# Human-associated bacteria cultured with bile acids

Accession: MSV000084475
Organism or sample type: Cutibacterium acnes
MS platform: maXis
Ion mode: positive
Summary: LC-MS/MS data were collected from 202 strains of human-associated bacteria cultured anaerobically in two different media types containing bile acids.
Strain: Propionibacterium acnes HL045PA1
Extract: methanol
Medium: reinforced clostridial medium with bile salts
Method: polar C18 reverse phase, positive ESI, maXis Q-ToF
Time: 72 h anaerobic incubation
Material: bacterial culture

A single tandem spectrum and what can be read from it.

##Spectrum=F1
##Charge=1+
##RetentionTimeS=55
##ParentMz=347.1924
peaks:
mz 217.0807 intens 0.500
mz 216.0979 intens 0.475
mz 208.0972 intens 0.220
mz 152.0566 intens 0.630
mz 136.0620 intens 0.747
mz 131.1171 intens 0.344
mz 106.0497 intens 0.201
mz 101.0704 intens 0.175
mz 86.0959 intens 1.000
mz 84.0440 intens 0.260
Likely formula C14H26N4O6 ([M+H]+, ion C14H27N4O6+). Estimated probability 0.94.
Peak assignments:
217.0807 C8H13N2O5+
216.0979 C8H14N3O4+
208.0972 C11H14NO3+
131.1171 C6H15N2O+
106.0497 C3H8NO3+
101.0704 C4H9N2O+
86.0959 C5H12N+
84.0440 C4H6NO+
Possible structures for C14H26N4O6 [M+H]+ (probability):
36% Leu-Gln-Ser, CC(C)CC(N)C(=O)NC(CCC(N)=O)C(=O)NC(CO)C(=O)O
9% Ile-Gln-Ser, CCC(C)C(N)C(=O)NC(CCC(N)=O)C(=O)NC(CO)C(=O)O
55% other
